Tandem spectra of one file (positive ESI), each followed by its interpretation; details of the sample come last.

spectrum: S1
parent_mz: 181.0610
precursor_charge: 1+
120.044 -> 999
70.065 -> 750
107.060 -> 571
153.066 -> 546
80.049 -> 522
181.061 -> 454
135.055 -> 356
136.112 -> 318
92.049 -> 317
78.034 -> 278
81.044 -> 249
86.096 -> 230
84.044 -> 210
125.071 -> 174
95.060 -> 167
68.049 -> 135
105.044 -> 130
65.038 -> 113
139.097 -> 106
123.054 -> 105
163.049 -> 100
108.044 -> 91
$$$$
Fragments: 153.066 C7H9N2O2+, 120.044 C7H6NO+, 107.060 C6H7N2+. Composition C8H9N2O3+; not identified further. Possibly formed in the source. Estimated probability 0.98. Retention time: 82 s.

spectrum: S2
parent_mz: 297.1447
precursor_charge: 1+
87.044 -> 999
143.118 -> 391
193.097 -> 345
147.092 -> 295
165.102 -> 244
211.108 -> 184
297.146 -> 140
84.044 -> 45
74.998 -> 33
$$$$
Fragment formulas: 193.097 C10H13N2O2+, 147.092 C9H11N2+, 143.118 C7H15N2O+, 87.044 C4H7O2+. Ion C14H21N2O5+; neutral C14H20N2O5, RDBE 6; structure open. Retention time: 79 s.

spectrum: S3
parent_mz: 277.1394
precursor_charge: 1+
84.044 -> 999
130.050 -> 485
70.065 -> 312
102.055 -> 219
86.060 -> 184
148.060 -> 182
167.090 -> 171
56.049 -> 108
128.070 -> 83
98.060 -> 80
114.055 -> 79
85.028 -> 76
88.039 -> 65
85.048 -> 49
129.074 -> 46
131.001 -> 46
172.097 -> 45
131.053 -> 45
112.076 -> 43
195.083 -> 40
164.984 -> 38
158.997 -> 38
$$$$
Fragments: 130.050 C5H8NO3+, 84.044 C4H6NO+. Composition C11H21N2O6+; not identified further. Likely class: Carboxylic acids and derivatives. Estimated probability 0.99. Retention time: 67 s.

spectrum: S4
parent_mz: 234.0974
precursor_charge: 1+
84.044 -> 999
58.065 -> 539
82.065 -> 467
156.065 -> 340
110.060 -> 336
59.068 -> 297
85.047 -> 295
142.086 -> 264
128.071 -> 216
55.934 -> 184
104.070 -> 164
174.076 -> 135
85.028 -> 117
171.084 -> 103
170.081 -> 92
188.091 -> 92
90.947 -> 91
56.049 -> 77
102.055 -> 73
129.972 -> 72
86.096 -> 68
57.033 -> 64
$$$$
Peaks explained: 84.044 C4H6NO+, 58.065 C3H8N+. Ion C9H16NO6+, likely [M+H]+ of C9H15NO6; structure open. Likely class: Carboxylic acids and derivatives. Estimated probability 0.96. Retention time: 68 s.
Chance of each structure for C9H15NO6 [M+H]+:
- 15% COC(=O)C(C)NC(CCC(=O)O)C(=O)O (in silico)
- 85% none of these

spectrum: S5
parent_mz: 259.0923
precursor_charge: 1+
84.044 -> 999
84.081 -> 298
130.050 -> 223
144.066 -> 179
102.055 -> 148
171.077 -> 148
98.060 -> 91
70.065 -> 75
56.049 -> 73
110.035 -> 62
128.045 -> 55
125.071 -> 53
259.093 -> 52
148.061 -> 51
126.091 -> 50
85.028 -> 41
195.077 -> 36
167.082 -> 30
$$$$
Composition C10H15N2O6+; not identified further. Likely class: Carboxylic acids and derivatives. Estimated probability 0.97. Retention time: 52 s.

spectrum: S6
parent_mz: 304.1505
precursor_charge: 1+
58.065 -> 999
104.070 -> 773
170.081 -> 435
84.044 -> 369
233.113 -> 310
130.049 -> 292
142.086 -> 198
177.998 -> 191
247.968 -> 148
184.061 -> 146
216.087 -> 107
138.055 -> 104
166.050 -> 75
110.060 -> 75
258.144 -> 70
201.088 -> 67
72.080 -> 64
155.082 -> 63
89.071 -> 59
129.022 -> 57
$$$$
Main product ions: 170.081 C8H12NO3+, 104.070 C4H10NO2+, 58.065 C3H8N+. Ion C12H22N3O6+, likely [M+H]+ of C12H21N3O6; structure open. Likely class: Carboxylic acids and derivatives. Estimated probability 1.00. Retention time: 76 s.
Chance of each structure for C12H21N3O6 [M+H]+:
- 18% CCC(NC(=O)CCC(NC(=O)C(C)N)C(=O)O)C(=O)O (in silico)
- 82% none of these

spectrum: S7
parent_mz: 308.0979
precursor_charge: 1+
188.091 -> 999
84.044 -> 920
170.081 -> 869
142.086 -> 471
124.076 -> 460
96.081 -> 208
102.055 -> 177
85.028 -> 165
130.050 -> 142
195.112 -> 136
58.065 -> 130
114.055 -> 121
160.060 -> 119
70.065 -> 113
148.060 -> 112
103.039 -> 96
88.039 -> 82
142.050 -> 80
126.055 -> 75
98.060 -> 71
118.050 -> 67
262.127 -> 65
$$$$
Main product ions: 188.091 C8H14NO4+, 170.081 C8H12NO3+, 142.086 C7H12NO2+, 124.076 C7H10NO+, 96.081 C6H10N+, 84.044 C4H6NO+. Composition C11H18NO9+; not identified further. Likely class: Carboxylic acids and derivatives. Estimated probability 0.95. Retention time: 52 s.

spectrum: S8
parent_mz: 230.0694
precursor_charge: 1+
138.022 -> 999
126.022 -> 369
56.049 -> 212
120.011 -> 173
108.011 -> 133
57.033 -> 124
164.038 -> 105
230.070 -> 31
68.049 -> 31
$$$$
Peaks explained: 138.022 C3H8NO3S+, 126.022 C2H8NO3S+, 56.049 C3H6N+. [M+H]+ of TES (C6H15NO6S); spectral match. O=S(=O)(O)CCNC(CO)(CO)CO A positional isomer or stereoisomer could give the same spectrum. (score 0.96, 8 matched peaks). Retention time: 49 s.

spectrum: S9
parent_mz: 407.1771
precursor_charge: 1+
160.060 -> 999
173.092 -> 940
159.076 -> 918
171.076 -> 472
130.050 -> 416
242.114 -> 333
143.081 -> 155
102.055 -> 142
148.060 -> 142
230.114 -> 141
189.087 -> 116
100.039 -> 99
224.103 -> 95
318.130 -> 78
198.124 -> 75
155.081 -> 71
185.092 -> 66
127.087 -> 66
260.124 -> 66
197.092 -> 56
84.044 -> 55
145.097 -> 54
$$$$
Fragment formulas: 242.114 C10H16N3O4+, 173.092 C7H13N2O3+, 171.076 C7H11N2O3+, 160.060 C6H10NO4+, 159.076 C6H11N2O3+, 130.050 C5H8NO3+. Ion C15H27N4O9+, likely [M+H]+ of C15H26N4O9; structure open. Likely class: Carboxylic acids and derivatives. Estimated probability 0.96. Retention time: 48 s.
Chance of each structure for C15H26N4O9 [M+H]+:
- 11% CNC(=O)CN(CCN(CCN(CC(=O)O)CC(=O)O)CC(=O)O)CC(=O)O
- 89% none of these

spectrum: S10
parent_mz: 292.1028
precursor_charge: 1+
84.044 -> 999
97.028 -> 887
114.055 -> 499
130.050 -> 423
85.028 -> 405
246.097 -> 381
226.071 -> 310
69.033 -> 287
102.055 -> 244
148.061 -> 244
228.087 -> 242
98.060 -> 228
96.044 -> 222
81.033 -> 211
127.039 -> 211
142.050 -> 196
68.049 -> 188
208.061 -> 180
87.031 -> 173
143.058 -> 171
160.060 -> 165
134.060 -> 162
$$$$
Main product ions: 130.050 C5H8NO3+, 114.055 C5H8NO2+, 97.028 C5H5O2+, 84.044 C4H6NO+. Composition C11H18NO8+; not identified further. Estimated probability 0.98. Retention time: 50 s.

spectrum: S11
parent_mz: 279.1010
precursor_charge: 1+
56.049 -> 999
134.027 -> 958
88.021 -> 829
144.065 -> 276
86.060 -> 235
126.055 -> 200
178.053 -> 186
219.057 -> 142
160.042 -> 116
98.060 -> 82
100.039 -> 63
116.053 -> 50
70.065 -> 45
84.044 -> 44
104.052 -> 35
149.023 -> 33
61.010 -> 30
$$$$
Ion C10H19N2O5S+, likely [M+H]+ of C10H18N2O5S; structure open. Estimated probability 0.97. Retention time: 66 s.
Chance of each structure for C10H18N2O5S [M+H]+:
- 19% CC(=O)NC(CCSCCC(N)C(=O)O)C(=O)O (in silico)
- 81% none of these

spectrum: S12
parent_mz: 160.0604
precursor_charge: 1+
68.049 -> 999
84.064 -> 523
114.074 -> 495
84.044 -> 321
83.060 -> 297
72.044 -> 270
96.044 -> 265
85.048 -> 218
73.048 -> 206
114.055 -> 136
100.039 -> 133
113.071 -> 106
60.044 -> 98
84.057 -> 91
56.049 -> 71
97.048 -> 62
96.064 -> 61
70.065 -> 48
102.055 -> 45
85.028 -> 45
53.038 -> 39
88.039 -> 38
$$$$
Composition C6H10NO4+; not identified further. Estimated probability 0.99. Retention time: 50 s.

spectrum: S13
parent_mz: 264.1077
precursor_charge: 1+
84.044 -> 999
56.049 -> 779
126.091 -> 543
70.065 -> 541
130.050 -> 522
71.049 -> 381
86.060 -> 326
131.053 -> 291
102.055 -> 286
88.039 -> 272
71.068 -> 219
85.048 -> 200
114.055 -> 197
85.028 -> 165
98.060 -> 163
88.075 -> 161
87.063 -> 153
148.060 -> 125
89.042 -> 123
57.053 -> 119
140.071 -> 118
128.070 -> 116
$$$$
Ion C10H18NO7+, likely [M+H]+ of C10H17NO7; structure open. Estimated probability 0.99. Retention time: 52 s.

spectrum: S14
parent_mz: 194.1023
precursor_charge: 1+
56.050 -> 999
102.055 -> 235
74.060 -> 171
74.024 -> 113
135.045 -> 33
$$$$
Fragment formulas: 102.055 C4H8NO2+, 74.060 C3H8NO+, 56.050 C3H6N+. Ion C7H16NO5+, likely [M+H]+ of C7H15NO5; structure open. Likely class: Carboxylic acids and derivatives. Estimated probability 0.99. Retention time: 50 s.
Chance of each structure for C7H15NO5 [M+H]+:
- 15% NC(CCOCC(O)CO)C(=O)O (in silico)
- 85% none of these

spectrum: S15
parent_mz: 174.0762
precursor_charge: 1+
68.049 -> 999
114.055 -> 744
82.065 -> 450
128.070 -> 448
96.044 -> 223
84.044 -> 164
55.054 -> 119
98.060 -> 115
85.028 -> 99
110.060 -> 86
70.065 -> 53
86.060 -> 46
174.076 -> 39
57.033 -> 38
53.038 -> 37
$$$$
Fragment formulas: 114.055 C5H8NO2+, 82.065 C5H8N+, 68.049 C4H6N+. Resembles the [M+H]+ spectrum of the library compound (CC(=O)OCC(NC(C)C(=O)O)C(=O)O, m/z 220.0816); the precursor differs by -CH2O2. Formula C7H11NO4, [M+H]+. Treat the relationship as a lead only. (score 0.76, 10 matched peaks). Retention time: 52 s.

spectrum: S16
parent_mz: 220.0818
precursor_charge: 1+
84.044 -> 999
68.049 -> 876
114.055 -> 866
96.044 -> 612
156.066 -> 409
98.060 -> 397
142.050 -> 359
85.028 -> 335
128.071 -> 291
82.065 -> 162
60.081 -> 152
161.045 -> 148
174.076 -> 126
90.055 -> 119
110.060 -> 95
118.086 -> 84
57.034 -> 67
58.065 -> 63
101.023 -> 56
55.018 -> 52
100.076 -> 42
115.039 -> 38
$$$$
Assigned ions: 84.044 C4H6NO+, 68.049 C4H6N+. Ion C8H14NO6+, likely [M+H]+ of C8H13NO6; structure open. Likely class: Carboxylic acids and derivatives. Estimated probability 1.00. Retention time: 51 s.
Chance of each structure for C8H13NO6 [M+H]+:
- 37% 2-[(2-methoxyacetyl)amino]pentanedioic acid, COCC(=O)NC(CCC(=O)O)C(=O)O
- 63% none of these

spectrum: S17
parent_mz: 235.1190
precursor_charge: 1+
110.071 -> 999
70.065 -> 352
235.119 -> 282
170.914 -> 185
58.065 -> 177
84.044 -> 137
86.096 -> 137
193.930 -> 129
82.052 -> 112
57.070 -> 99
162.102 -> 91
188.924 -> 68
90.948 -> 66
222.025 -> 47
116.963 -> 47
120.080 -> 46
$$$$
Peaks explained: 110.071 C5H8N3+, 70.065 C4H8N+. Composition C11H15N4O2+; not identified further. Likely class: Carboxylic acids and derivatives. Estimated probability 1.00. Retention time: 68 s.

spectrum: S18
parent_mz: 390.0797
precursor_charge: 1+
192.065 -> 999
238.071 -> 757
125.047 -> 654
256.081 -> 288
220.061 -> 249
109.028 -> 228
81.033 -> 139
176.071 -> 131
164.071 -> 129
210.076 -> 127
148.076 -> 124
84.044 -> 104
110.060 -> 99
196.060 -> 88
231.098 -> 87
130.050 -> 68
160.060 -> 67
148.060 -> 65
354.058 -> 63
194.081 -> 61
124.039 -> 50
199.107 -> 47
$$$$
Assigned ions: 192.065 C10H10NO3+, 109.028 C6H5O2+, 81.033 C5H5O+. Ion C11H21NO12P+, likely [M+H]+ of C11H20NO12P; structure open. Estimated probability 0.94. Retention time: 49 s.
Chance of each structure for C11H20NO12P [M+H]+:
- 12% O=C(O)CCC(NCC(=O)C(O)C(O)C(O)COP(=O)(O)O)C(=O)O (in silico)
- 88% none of these

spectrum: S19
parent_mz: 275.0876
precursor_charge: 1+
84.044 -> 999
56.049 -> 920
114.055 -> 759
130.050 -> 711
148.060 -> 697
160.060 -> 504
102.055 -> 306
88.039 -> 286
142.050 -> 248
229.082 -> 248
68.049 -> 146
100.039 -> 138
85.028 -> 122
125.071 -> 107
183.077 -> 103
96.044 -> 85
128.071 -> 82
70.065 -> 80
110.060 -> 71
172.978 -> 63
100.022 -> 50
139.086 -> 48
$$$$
Peaks explained: 160.060 C6H10NO4+, 148.060 C5H10NO4+, 130.050 C5H8NO3+, 114.055 C5H8NO2+, 84.044 C4H6NO+, 56.049 C3H6N+. Ion C10H15N2O7+, likely [M+H]+ of C10H14N2O7; structure open. Likely class: Carboxylic acids and derivatives. Estimated probability 0.76. Retention time: 67 s.

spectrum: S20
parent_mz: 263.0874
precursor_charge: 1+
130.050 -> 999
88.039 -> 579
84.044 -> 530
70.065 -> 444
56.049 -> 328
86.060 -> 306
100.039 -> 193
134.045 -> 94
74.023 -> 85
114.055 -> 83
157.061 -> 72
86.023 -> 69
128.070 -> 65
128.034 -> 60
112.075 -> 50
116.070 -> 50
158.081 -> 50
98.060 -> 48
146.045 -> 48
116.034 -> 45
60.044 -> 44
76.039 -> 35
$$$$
Main product ions: 130.050 C5H8NO3+, 88.039 C3H6NO2+, 84.044 C4H6NO+, 70.065 C4H8N+. Ion C9H15N2O7+, likely [M+H]+ of C9H14N2O7; structure open. Likely class: Carboxylic acids and derivatives. Estimated probability 0.98. Retention time: 51 s.

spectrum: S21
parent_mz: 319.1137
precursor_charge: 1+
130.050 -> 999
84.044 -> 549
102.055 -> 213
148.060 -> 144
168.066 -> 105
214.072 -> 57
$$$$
Fragment formulas: 130.050 C5H8NO3+, 84.044 C4H6NO+. Ion C12H19N2O8+, likely [M+H]+ of C12H18N2O8; structure open. Likely class: Carboxylic acids and derivatives. Estimated probability 0.99. Retention time: 72 s.
Chance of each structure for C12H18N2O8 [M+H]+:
- 19% CC(=O)NC(CCC(=O)NC(CCC(=O)O)C(=O)O)C(=O)O (in silico)
- 4% CC(=O)NC(CCC(=O)O)C(=O)NC(CCC(=O)O)C(=O)O
- 77% none of these

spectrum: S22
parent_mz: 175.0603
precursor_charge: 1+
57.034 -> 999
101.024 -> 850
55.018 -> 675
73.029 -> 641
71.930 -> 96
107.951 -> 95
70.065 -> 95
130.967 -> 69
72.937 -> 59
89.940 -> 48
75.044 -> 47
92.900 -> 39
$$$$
Peaks explained: 101.024 C4H5O3+, 57.034 C3H5O+, 55.018 C3H3O+. Composition C7H11O5+; not identified further. Estimated probability 0.92. Retention time: 78 s.
Chance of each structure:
- 15% 4-(3,3-dihydroxypropoxy)-4-oxobutanoic acid, O=C(O)CCC(=O)OCCC(O)O as [M+H-H2O]+
- 12% 4-(2,3-dihydroxypropoxy)-4-oxobutanoic acid, O=C(O)CCC(=O)OCC(O)CO as [M+H-H2O]+
- 4% 4-oxo-4-(2-oxopropoxy)butanoic acid, CC(=O)COC(=O)CCC(=O)O as [M+H]+
- 69% none of these

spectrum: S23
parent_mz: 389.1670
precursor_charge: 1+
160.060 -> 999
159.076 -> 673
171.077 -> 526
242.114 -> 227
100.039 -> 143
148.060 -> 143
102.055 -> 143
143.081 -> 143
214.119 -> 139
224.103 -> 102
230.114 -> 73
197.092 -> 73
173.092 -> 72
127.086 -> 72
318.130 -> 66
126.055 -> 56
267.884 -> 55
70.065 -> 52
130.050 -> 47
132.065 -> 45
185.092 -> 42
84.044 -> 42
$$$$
Composition C15H25N4O8+; not identified further. This ion alone may not settle the call. Estimated probability 0.92. Retention time: 48 s.

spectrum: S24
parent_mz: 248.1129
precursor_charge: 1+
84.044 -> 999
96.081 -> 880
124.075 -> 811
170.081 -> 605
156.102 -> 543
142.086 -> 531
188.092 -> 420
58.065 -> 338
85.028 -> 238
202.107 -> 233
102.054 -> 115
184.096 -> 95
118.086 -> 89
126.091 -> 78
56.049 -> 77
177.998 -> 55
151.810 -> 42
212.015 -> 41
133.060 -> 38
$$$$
Main product ions: 124.075 C7H10NO+, 96.081 C6H10N+, 84.044 C4H6NO+. Ion C10H18NO6+, likely [M+H]+ of C10H17NO6; structure open. Likely class: Carboxylic acids and derivatives. Estimated probability 1.00. Retention time: 87 s.
Chance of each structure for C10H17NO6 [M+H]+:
- 19% CCC(NC(CCC(=O)O)C(=O)O)C(=O)OC (in silico)
- 81% none of these

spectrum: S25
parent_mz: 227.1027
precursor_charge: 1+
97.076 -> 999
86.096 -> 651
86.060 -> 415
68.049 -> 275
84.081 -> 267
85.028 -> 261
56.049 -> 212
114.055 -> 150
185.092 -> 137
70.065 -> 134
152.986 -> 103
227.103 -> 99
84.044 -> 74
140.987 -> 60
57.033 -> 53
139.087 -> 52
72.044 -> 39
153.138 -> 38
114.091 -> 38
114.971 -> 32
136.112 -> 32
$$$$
Assigned ions: 97.076 C5H9N2+, 86.096 C5H12N+. Composition C10H15N2O4+; not identified further. Estimated probability 0.99. Retention time: 71 s.

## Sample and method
Sample origin: Amycolatopsis japonicum
MS platform: Orbitrap ID-X
Preparation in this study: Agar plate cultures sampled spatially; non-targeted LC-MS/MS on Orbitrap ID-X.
Setting: agar plate
Data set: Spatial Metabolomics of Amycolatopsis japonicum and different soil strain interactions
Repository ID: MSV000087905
